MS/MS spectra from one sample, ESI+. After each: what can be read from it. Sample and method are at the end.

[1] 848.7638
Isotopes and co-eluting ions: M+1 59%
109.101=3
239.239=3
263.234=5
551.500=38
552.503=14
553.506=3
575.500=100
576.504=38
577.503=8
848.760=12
Level 3: TG 50:2 | C53H98O6 | [M+NH4]+. tR 510 s. Collision energy 20.
Assigned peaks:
- 551.500 C35H67O4+
- 575.500 C37H67O4+
- 848.760 C53H102NO6+ precursor

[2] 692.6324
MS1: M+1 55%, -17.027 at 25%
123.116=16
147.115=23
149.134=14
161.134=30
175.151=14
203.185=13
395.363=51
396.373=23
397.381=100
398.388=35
Likely formula C47H78O2 ([M+NH4]+, ion C47H82NO2+). Estimated probability 0.91. tR 536 s. Collision energy 20.
Ranked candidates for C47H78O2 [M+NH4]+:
- CCCCCC=CCC=CCC=CCCCCC(=O)OC1CCC2(C)C(=CCC3C2CCC2(C)C(C(C)CCC(CC)C(C)C)CCC32)C1: 0.45
- CCC=CCC=CCC=CCCCCCCCCC(=O)OC1CCC2(C)C(=CCC3C2CCC2(C)C(C(C)CCC(C)C(C)C)CCC32)C1: 0.04
- not listed: 0.51
Assigned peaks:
- 123.116 C9H15+
- 396.373 C29H48+•
- 397.381 C29H49+
- 398.388 C29H50+•

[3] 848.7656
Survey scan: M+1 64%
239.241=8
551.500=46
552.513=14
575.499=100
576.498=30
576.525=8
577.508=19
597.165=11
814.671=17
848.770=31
Composition C53H102NO6+; not identified further. Estimated probability 0.99. tR 515 s. Collision energy 20.
Assigned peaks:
- 551.500 C35H67O4+
- 575.499 C37H67O4+
- 576.498 C36H66NO4+
- 577.508 C36H67NO4+•
- 848.770 C53H102NO6+ precursor

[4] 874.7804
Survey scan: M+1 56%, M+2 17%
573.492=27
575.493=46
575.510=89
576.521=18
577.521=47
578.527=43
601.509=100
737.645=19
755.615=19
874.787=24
Composition C55H104NO6+; not identified further. Likely class: Glycerolipids. Estimated probability 0.97. tR 519 s. Collision energy 20.
Assigned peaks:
- 575.493 C36H65NO4+•
- 576.521 C33H70NO6+
- 577.521 C37H69O4+
- 601.509 C38H67NO4+•
- 874.787 C55H104NO6+ precursor

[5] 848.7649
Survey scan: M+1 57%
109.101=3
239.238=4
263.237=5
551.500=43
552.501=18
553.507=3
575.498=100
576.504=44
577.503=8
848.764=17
Lipid: TG 50:2 (C53H98O6, [M+NH4]+). tR 509 s. Collision energy 20.
Assigned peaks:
- 239.238 C16H31O+
- 263.237 C18H31O+
- 551.500 C35H67O4+
- 575.498 C37H67O4+
- 848.764 C53H102NO6+ precursor

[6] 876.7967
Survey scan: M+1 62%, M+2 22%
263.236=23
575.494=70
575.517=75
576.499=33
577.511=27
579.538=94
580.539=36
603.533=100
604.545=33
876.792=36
Composition C55H106NO6+; not identified further. Likely class: Glycerolipids. Estimated probability 0.99. tR 539 s. Collision energy 20.
Assigned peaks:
- 263.236 C18H31O+
- 575.494 C36H65NO4+•
- 579.538 C37H71O4+
- 603.533 C39H71O4+
- 604.545 C39H72O4+•
- 876.792 C55H106NO6+ precursor

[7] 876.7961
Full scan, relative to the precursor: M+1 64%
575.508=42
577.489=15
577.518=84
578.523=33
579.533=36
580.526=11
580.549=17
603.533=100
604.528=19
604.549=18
Composition C55H106NO6+; not identified further. Estimated probability 1.00. tR 535 s. Collision energy 20.
Assigned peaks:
- 577.518 C37H69O4+
- 579.533 C37H71O4+
- 580.526 C36H70NO4+
- 603.533 C39H71O4+
- 604.528 C38H70NO4+
- 604.549 C35H74NO6+

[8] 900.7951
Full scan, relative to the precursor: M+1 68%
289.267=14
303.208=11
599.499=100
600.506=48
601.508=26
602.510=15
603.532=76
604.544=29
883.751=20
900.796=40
Composition C57H106NO6+; not identified further. Estimated probability 0.97. tR 524 s. Collision energy 20.
Assigned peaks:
- 303.208 C23H27+
- 599.499 C39H67O4+
- 601.508 C38H67NO4+•
- 603.532 C39H71O4+
- 604.544 C39H72O4+•
- 900.796 C57H106NO6+ precursor

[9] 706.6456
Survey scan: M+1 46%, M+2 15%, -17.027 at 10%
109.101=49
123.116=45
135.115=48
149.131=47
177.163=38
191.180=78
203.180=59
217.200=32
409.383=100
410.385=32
Composition C48H84NO2+; not identified further. Likely class: Prenol lipids. Estimated probability 0.99. tR 537 s. Collision energy 20.
Assigned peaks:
- 109.101 C8H13+
- 123.116 C9H15+
- 149.131 C11H17+
- 177.163 C13H21+
- 191.180 C14H23+
- 203.180 C15H23+
- 409.383 C30H49+

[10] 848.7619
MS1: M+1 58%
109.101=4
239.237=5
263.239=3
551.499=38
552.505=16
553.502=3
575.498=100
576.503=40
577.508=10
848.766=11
triacylglycerol; TG 50:2; C53H98O6; [M+NH4]+. tR 512 s. Collision energy 20.
Assigned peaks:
- 109.101 C8H13+
- 239.237 C16H31O+
- 551.499 C35H67O4+
- 848.766 C53H102NO6+ precursor

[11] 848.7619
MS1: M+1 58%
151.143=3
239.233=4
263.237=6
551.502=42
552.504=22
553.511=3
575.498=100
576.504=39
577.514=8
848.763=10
Lipid: TG 50:2 (C53H98O6, [M+NH4]+). tR 512 s. Collision energy 20.
Assigned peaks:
- 263.237 C18H31O+
- 551.502 C35H67O4+
- 848.763 C53H102NO6+ precursor

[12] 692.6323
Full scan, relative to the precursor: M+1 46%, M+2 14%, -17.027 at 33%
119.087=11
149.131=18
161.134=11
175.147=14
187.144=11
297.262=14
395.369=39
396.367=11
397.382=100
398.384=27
Likely formula C47H78O2 ([M+NH4]+, ion C47H82NO2+). Estimated probability 0.93. tR 534 s. Collision energy 20.
Ranked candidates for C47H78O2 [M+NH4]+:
- CCCCCC=CCC=CCC=CCCCCC(=O)OC1CCC2(C)C(=CCC3C2CCC2(C)C(C(C)CCC(CC)C(C)C)CCC32)C1: 0.14
- SE 29:1/18:3, CCC=CCC=CCC=CCCCCCCCC(=O)OC1CCC2(C)C(=CCC3C2CCC2(C)C(C(C)CCC(CC)C(C)C)CCC32)C1: 0.13
- CCC=CCC=CCC=CCCCCCCCCC(=O)OC1CCC2(C)C(=CCC3C2CCC2(C)C(C(C)CCC(C)C(C)C)CCC32)C1: 0.08
- CCCCCCCCCC=CC=CCCCCCC(=O)OC1CCC2(C)C(=CCC3C2CCC2(C)C(C(C)C=CC(C)C(C)C)CCC32)C1: 0.04
- not listed: 0.61
Assigned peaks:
- 175.147 C13H19+
- 395.369 C29H47+
- 397.382 C29H49+

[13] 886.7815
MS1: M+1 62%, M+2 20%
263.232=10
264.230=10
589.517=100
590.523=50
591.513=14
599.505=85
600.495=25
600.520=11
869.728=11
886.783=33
Composition C56H104NO6+; not identified further. Estimated probability 1.00. tR 509 s. Collision energy 20.
Assigned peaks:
- 589.517 C38H69O4+
- 599.505 C39H67O4+
- 600.495 C38H66NO4+
- 600.520 C35H70NO6+
- 886.783 C56H104NO6+ precursor

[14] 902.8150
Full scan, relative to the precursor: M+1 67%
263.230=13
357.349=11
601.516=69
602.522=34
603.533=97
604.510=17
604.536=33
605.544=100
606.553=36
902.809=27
Level 3: TG 54:3 | C57H104O6 | [M+NH4]+. tR 541 s. Collision energy 20.
Assigned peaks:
- 357.349 C26H45+
- 601.516 C39H69O4+
- 603.533 C39H71O4+
- 902.809 C57H108NO6+ precursor

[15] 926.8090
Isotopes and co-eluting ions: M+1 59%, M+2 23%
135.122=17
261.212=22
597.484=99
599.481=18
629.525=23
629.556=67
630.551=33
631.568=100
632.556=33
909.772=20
Composition C59H108NO6+; not identified further. Estimated probability 0.93. tR 532 s. Collision energy 20.
Assigned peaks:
- 597.484 C39H65O4+
- 631.568 C41H75O4+
- 632.556 C40H74NO4+

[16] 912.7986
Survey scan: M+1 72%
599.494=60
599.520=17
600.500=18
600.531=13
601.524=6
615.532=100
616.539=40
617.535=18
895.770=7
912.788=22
Composition C58H106NO6+; not identified further. Estimated probability 0.96. tR 510 s. Collision energy 20.
Assigned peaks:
- 599.494 C38H65NO4+•
- 599.520 C36H71O6+
- 615.532 C40H71O4+
- 616.539 C40H72O4+•
- 895.770 C58H103O6+ loss of NH3

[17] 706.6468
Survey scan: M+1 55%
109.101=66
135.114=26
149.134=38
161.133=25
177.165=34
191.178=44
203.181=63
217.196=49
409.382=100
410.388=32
Likely formula C48H80O2 ([M+NH4]+, ion C48H84NO2+). Likely class: Prenol lipids. Estimated probability 0.97. tR 539 s. Collision energy 20.
Ranked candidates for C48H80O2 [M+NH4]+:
- CCCCCC=CCC=CCCCCCCCC(=O)OC1CCC2(C)C3=C(CCC2C1(C)C)C1(C)CCC(C(C)CCC=C(C)C)C1(C)CC3: 0.21
- C=C(C)C1CCC2(C)CCC3(C)C(CCC4C5(C)CCC(OC(=O)CC=CCCCCCCCC=CCCCCC)C(C)(C)C5CCC43C)C12: 0.18
- not listed: 0.61
Assigned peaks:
- 109.101 C8H13+
- 161.133 C12H17+
- 191.178 C14H23+
- 203.181 C15H23+
- 217.196 C16H25+
- 409.382 C30H49+

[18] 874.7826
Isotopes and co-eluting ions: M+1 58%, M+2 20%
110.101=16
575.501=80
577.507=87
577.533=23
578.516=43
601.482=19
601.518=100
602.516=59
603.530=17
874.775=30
Composition C55H104NO6+; not identified further. Estimated probability 0.99. tR 517 s. Collision energy 20.
Assigned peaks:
- 575.501 C37H67O4+
- 577.507 C36H67NO4+•
- 578.516 C36H68NO4+
- 601.518 C39H69O4+
- 602.516 C38H68NO4+
- 603.530 C39H71O4+
- 874.775 C55H104NO6+ precursor

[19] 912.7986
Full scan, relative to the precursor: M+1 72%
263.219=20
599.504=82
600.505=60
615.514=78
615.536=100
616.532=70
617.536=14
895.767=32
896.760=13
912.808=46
Composition C58H106NO6+; not identified further. Estimated probability 0.98. tR 509 s. Collision energy 20.
Assigned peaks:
- 599.504 C39H67O4+
- 615.536 C40H71O4+
- 616.532 C39H70NO4+
- 912.808 C58H106NO6+ precursor

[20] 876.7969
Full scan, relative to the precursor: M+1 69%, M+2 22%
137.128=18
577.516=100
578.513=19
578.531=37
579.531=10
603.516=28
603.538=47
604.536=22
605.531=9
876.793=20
triacylglycerol; TG 52:2; C55H102O6; [M+NH4]+. tR 533 s. Collision energy 20.
Assigned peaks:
- 577.516 C37H69O4+
- 578.513 C36H68NO4+
- 579.531 C37H71O4+
- 603.538 C39H71O4+
- 876.793 C55H106NO6+ precursor

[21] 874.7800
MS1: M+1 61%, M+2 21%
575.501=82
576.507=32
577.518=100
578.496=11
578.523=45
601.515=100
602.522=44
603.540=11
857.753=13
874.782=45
Level 3: TG 52:3 | C55H100O6 | [M+NH4]+. tR 515 s. Collision energy 20.
Assigned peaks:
- 575.501 C37H67O4+
- 577.518 C37H69O4+
- 601.515 C39H69O4+
- 602.522 C39H70O4+•
- 857.753 C55H101O6+ loss of NH3
- 874.782 C55H104NO6+ precursor

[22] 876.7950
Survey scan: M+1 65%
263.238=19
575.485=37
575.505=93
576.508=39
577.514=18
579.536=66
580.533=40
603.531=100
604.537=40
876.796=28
Composition C55H106NO6+; not identified further. Estimated probability 1.00. tR 538 s. Collision energy 20.
Assigned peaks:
- 263.238 C18H31O+
- 575.505 C37H67O4+
- 579.536 C37H71O4+
- 580.533 C36H70NO4+
- 603.531 C39H71O4+
- 876.796 C55H106NO6+ precursor

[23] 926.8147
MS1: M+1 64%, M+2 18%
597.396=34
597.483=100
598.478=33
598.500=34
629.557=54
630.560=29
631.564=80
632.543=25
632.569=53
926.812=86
Composition C59H108NO6+; not identified further. Estimated probability 0.96. tR 531 s. Collision energy 20.
Assigned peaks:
- 597.483 C39H65O4+
- 598.478 C38H64NO4+
- 598.500 C35H68NO6+
- 630.560 C41H74O4+•
- 631.564 C41H75O4+
- 632.569 C41H76O4+•
- 926.812 C59H108NO6+ precursor

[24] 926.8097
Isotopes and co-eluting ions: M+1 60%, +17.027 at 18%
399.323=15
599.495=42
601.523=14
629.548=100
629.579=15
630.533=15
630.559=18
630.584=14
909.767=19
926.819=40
Lipid: TG 56:5 (C59H104O6, [M+NH4]+). tR 523 s. Collision energy 20.
Assigned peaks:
- 399.323 C27H43O2+
- 629.548 C41H73O4+
- 630.559 C41H74O4+•
- 630.584 C41H76NO3+
- 926.819 C59H108NO6+ precursor

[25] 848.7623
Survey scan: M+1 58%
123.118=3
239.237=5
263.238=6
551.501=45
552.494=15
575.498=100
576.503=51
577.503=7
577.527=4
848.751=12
Lipid: TG 50:2 (C53H98O6, [M+NH4]+). tR 513 s. Collision energy 20.
Assigned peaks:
- 239.237 C16H31O+
- 263.238 C18H31O+
- 551.501 C35H67O4+
- 552.494 C34H66NO4+

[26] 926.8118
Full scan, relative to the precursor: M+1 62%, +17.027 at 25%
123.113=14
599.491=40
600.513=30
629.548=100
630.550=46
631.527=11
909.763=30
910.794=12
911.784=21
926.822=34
Composition C59H108NO6+; not identified further. Likely class: Glycerolipids. Estimated probability 0.95. tR 522 s. Collision energy 20.
Assigned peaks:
- 599.491 C38H65NO4+•
- 600.513 C39H68O4+•
- 629.548 C41H73O4+
- 631.527 C40H71O5+
- 910.794 C59H106O6+•
- 926.822 C59H108NO6+ precursor

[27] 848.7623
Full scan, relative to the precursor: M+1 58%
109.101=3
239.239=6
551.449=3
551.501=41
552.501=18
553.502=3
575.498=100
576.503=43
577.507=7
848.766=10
Level 3: TG 50:2 | C53H98O6 | [M+NH4]+. tR 513 s. Collision energy 20.
Assigned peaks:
- 551.501 C35H67O4+
- 552.501 C34H66NO4+
- 575.498 C37H67O4+
- 848.766 C53H102NO6+ precursor

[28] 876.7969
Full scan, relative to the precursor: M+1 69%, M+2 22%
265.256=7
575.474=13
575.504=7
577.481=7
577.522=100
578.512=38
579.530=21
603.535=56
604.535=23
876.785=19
Composition C55H106NO6+; not identified further. Likely class: Glycerolipids. Estimated probability 0.99. tR 533 s. Collision energy 20.
Assigned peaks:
- 575.504 C37H67O4+
- 577.481 C36H65O5+
- 577.522 C37H69O4+
- 578.512 C36H68NO4+
- 603.535 C39H71O4+

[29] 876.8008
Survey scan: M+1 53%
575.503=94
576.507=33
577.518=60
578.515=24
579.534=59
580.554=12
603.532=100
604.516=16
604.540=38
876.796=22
Composition C55H106NO6+; not identified further. Likely class: Glycerolipids. Estimated probability 1.00. tR 535 s. Collision energy 20.
Assigned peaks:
- 575.503 C37H67O4+
- 577.518 C37H69O4+
- 578.515 C36H68NO4+
- 579.534 C37H71O4+
- 603.532 C39H71O4+
- 604.540 C39H72O4+•
- 876.796 C55H106NO6+ precursor

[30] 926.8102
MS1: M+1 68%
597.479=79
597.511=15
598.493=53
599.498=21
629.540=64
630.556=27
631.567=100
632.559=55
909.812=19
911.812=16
Composition C59H108NO6+; not identified further. Estimated probability 0.99. tR 529 s. Collision energy 20.
Assigned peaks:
- 598.493 C39H66O4+•
- 629.540 C40H71NO4+•
- 630.556 C41H74O4+•
- 631.567 C41H75O4+
- 632.559 C40H74NO4+
- 909.812 C59H107NO5+•

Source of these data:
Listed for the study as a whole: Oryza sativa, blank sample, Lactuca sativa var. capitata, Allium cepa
Mass spectrometer: Waters Xevo G2 Q-Tof
Sample metadata: tissue: leaf, stem; organism: Glehnia littoralis
Project: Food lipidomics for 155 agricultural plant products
